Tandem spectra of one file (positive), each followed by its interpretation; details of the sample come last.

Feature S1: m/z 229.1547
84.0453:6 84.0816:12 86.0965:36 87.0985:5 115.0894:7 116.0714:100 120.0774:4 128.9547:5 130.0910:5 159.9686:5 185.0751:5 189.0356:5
Likely formula C11H20N2O3 ([M+H]+, ion C11H21N2O3+). Class: Carboxylic acids and derivatives. (p = 0.94). It comes off at 1.0 min.
Annotated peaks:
- 116.0714: C5H10NO2+
- 86.0965: C5H12N+
- 84.0816: C5H10N+
- 84.0453: C4H6NO+

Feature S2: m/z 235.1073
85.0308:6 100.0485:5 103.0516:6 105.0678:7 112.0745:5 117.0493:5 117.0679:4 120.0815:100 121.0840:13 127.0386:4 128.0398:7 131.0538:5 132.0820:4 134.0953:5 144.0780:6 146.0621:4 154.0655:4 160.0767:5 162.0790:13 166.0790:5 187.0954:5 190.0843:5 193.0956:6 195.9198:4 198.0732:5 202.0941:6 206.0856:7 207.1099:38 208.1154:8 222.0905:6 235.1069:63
Likely formula C12H14N2O3 ([M+H]+, ion C12H15N2O3+). (p = 0.92). It comes off at 1.0 min.
Annotated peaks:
- 235.1069: C12H15N2O3+ (precursor)
- 193.0956: C10H13N2O2+ (C2H2O lost)
- 190.0843: C11H12NO2+ (CH3NO lost)
- 162.0790: C9H10N2O+•
- 154.0655: C11H8N+ (CH7NO3 lost)
- 134.0953: C9H12N+
- 127.0386: C6H7O3+
- 112.0745: C6H10NO+

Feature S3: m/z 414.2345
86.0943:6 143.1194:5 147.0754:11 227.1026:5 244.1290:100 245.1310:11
Likely formula C18H31N5O6 ([M+H]+, ion C18H32N5O6+). Class: Polypeptides. (p = 0.96). It comes off at 1.0 min.
Annotated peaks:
- 244.1290: C10H18N3O4+
- 227.1026: C10H15N2O4+
- 147.0754: C5H11N2O3+
Chance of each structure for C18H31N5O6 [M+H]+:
- 0.15 CCC(C)C(NC(=O)CN)C(=O)N1CCCC1C(=O)NC(CCC(N)=O)C(=O)O (in silico)
- 0.06 CC(C)CC(NC(=O)CN)C(=O)N1CCCC1C(=O)NC(CCC(N)=O)C(=O)O (in silico)
- 0.79 not listed

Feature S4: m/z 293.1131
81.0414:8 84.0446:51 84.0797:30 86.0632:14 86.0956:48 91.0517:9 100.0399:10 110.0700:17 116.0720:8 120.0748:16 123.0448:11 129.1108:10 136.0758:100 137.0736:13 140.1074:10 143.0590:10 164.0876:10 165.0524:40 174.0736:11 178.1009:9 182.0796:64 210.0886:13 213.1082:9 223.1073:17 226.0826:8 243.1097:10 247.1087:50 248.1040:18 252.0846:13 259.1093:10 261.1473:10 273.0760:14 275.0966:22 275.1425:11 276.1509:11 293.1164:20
Likely formula C14H16N2O5 ([M+H]+, ion C14H17N2O5+). (p = 0.84). It comes off at 1.1 min.
Annotated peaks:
- 252.0846: C12H14NO5+ (C2H3N lost)
- 247.1087: C13H15N2O3+ (CH2O2 lost)
- 223.1073: C11H15N2O3+ (C3H2O2 lost)
- 210.0886: C11H14O4+•
- 182.0796: C9H12NO3+
- 143.0590: C9H7N2+
- 140.1074: C8H14NO+
- 136.0758: C8H10NO+
- 123.0448: C7H7O2+
- 100.0399: C4H6NO2+
- 86.0956: C5H12N+
- 84.0797: C5H10N+
- 84.0446: C4H6NO+

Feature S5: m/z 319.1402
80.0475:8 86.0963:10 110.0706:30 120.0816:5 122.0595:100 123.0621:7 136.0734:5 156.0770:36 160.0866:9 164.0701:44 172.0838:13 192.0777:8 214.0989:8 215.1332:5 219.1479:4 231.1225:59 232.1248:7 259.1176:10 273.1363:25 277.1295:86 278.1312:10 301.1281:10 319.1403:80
Likely formula C15H18N4O4 ([M+H]+, ion C15H19N4O4+). Class: Carboxylic acids and derivatives. (p = 0.90). It comes off at 1.2 min.
Annotated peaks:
- 319.1403: C15H19N4O4+ (precursor)
- 301.1281: C15H17N4O3+ (H2O lost)
- 277.1295: C13H17N4O3+ (C2H2O lost)
- 259.1176: C13H15N4O2+ (C2H4O2 lost)
- 231.1225: C12H15N4O+ (C3H4O3 lost)
- 219.1479: C13H19N2O+ (C2N2O3 lost)
- 164.0701: C9H10NO2+
- 160.0866: C9H10N3+
- 156.0770: C6H10N3O2+
- 122.0595: C7H8NO+
- 110.0706: C5H8N3+
- 86.0963: C5H12N+
Chance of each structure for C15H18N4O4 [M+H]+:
- 0.17 CC(=O)c1cccn1CCC(=O)NC(Cc1cnc[nH]1)C(=O)O (in silico)
- 0.83 not listed

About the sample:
Source given for the study: Homo sapiens
Acquired on: maXis
Method: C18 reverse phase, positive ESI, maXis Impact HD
Medium: reinforced clostridial medium
Material: culture supernatant
Setting: aerobic
Strain: Lactobacillus iners LEAF 3008A-a
Extract: SPE, 100% methanol elution
Dataset: HMP cultures full set
